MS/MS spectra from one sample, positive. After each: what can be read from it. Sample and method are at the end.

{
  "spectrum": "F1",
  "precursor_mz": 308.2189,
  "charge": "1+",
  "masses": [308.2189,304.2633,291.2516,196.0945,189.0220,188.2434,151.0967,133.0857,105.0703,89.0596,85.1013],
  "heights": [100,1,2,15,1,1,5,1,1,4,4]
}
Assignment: The ion is C16H31NNaO3+. This ion alone may not settle the call. (p = 0.94). RT 609 s.
Annotated peaks: 308.2189 C16H31NNaO3+ precursor; 196.0945 C8H15NNaO3+; 85.1013 C6H13+

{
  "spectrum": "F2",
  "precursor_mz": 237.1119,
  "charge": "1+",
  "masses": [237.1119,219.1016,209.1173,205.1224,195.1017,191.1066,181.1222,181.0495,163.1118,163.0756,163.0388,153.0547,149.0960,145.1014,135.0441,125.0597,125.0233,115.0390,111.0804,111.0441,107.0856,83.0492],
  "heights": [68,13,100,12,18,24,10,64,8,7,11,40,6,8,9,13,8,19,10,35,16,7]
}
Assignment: The ion is C13H17O4+. (p = 0.99). RT 603 s.
Annotated peaks: 237.1119 C13H17O4+ precursor; 219.1016 C13H15O3+ (H2O lost); 209.1173 C12H17O3+ (CO lost); 195.1017 C11H15O3+ (C2H2O lost); 191.1066 C12H15O2+ (CH2O2 lost); 181.1222 C11H17O2+ (C2O2 lost); 181.0495 C9H9O4+ (C4H8 lost); 163.1118 C11H15O+ (C2H2O3 lost); 163.0756 C10H11O2+ (C3H6O2 lost); 163.0388 C9H7O3+ (C4H10O lost); 153.0547 C8H9O3+ (C5H8O lost); 149.0960 C10H13O+ (C3H4O3 lost); 145.1014 C11H13+ (C2H4O4 lost); 135.0441 C8H7O2+; 125.0597 C7H9O2+; 125.0233 C6H5O3+; 115.0390 C5H7O3+; 111.0804 C7H11O+; 111.0441 C6H7O2+; 107.0856 C8H11+; 83.0492 C5H7O+

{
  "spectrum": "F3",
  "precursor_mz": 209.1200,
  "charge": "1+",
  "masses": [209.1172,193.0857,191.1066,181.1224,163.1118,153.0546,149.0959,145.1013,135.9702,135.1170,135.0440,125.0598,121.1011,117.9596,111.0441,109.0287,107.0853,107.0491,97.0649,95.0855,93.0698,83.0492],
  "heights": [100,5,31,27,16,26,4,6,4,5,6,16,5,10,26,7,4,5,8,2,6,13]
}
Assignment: The ion is C12H17O3+. (p = 0.92). RT 606 s.
Annotated peaks: 209.1172 C12H17O3+ precursor; 193.0857 C11H13O3+ (CH4 lost); 191.1066 C12H15O2+ (H2O lost); 181.1224 C11H17O2+ (CO lost); 163.1118 C11H15O+ (CH2O2 lost); 153.0546 C8H9O3+ (C4H8 lost); 149.0959 C10H13O+ (C2H4O2 lost); 145.1013 C11H13+ (CH2O2 + H2O lost); 135.1170 C10H15+ (C2H2O3 lost); 135.0440 C8H7O2+ (C4H10O lost); 125.0598 C7H9O2+ (C5H8O lost); 121.1011 C9H13+ (C3H4O3 lost); 111.0441 C6H7O2+ (C6H10O lost); 109.0287 C6H5O2+; 107.0853 C8H11+; 107.0491 C7H7O+; 97.0649 C6H9O+; 95.0855 C7H11+; 93.0698 C7H9+; 83.0492 C5H7O+

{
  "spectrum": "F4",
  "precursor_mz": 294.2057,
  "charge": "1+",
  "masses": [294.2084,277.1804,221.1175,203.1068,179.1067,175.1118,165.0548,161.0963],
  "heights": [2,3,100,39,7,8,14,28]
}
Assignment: The ion is C17H28NO3+. Likely class: Benzene and substituted derivatives. (p = 1.00). RT 623 s.
Annotated peaks: 294.2084 C17H28NO3+ precursor; 221.1175 C13H17O3+ (C4H11N lost); 179.1067 C11H15O2+; 175.1118 C12H15O+; 165.0548 C9H9O3+; 161.0963 C11H13O+

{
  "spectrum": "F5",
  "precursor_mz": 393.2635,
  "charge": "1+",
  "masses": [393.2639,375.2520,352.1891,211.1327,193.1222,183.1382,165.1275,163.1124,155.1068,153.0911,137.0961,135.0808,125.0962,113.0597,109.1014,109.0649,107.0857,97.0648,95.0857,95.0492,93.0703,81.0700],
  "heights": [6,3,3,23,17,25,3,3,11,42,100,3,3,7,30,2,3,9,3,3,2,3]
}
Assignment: The ion is C23H37O5+. (p = 0.99). RT 609 s.
Annotated peaks: 393.2639 C23H37O5+ precursor; 211.1327 C12H19O3+; 193.1222 C12H17O2+; 183.1382 C11H19O2+; 155.1068 C9H15O2+; 153.0911 C9H13O2+; 137.0961 C9H13O+; 113.0597 C6H9O2+; 109.1014 C8H13+; 97.0648 C6H9O+

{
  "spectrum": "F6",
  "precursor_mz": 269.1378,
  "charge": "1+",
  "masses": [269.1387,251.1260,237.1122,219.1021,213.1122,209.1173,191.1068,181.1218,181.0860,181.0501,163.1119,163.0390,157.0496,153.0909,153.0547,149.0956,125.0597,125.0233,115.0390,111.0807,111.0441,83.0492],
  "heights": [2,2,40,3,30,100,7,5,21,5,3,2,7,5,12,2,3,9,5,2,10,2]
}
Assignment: The ion is C14H21O5+. (p = 1.00). RT 606 s.
Annotated peaks: 269.1387 C14H21O5+ precursor; 237.1122 C13H17O4+ (CH4O lost); 213.1122 C11H17O4+ (C3H4O lost); 209.1173 C12H17O3+ (C2H4O2 lost); 191.1068 C12H15O2+ (C2H6O3 lost); 181.1218 C11H17O2+ (C3H4O3 lost); 181.0860 C10H13O3+ (C4H8O2 lost); 181.0501 C9H9O4+ (C5H12O lost); 157.0496 C7H9O4+; 153.0909 C9H13O2+; 153.0547 C8H9O3+; 125.0233 C6H5O3+; 115.0390 C5H7O3+; 111.0441 C6H7O2+

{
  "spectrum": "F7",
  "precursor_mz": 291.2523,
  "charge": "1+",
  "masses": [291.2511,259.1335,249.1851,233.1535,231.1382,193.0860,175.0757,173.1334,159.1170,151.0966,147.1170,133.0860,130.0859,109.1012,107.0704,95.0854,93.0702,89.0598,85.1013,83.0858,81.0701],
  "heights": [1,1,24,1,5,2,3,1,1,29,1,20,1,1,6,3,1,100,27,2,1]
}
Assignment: Likely formula C16H34O4 ([M+H]+, ion C16H35O4+). Likely class: Organooxygen compounds. (p = 0.97). RT 622 s.
Candidates for C16H34O4 [M+H]+, with the chance of each: 2-[2-(2-decoxyethoxy)ethoxy]ethanol, CCCCCCCCCCOCCOCCOCCO (0.30); 2-[2-[2-(8-methylnonoxy)ethoxy]ethoxy]ethanol, CC(C)CCCCCCCOCCOCCOCCO (0.16); 2-[2-[2-(7-methylnonoxy)ethoxy]ethoxy]ethanol, CCC(C)CCCCCCOCCOCCOCCO (0.06); 2-[2-[2-(3-methylnonoxy)ethoxy]ethoxy]ethanol, CCCCCCC(C)CCOCCOCCOCCO (0.06); something else (0.42)
Annotated peaks: 291.2511 C16H35O4+ precursor; 151.0966 C6H15O4+; 107.0704 C4H11O3+; 85.1013 C6H13+

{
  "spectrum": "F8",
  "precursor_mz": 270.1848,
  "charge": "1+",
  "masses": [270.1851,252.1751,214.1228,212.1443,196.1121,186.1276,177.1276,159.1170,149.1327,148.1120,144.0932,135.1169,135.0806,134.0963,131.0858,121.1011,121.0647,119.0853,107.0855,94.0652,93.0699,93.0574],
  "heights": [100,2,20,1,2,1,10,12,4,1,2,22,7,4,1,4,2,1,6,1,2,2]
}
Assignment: Likely formula C18H23NO ([M+H]+, ion C18H24NO+). (p = 0.91). RT 610 s.
Annotated peaks: 270.1851 C18H24NO+ precursor; 252.1751 C18H22N+ (H2O lost); 214.1228 C14H16NO+ (C4H8 lost); 212.1443 C15H18N+ (C3H6O lost); 196.1121 C14H14N+ (C4H10O lost); 177.1276 C12H17O+ (C6H7N lost); 159.1170 C12H15+; 149.1327 C11H17+; 135.1169 C10H15+; 135.0806 C9H11O+; 134.0963 C9H12N+; 131.0858 C10H11+; 121.1011 C9H13+; 121.0647 C8H9O+; 119.0853 C9H11+; 107.0855 C8H11+; 94.0652 C6H8N+; 93.0699 C7H9+

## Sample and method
Source given for the study: environmental samples
Acquired on: Q Exactive
Preparation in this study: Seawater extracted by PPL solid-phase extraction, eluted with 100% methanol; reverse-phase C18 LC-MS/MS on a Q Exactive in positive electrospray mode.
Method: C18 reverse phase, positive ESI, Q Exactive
Material: seawater dissolved organic matter
Extract: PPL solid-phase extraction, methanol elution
Latitude and longitude as deposited: 34.85 N, 121.55 W
Project: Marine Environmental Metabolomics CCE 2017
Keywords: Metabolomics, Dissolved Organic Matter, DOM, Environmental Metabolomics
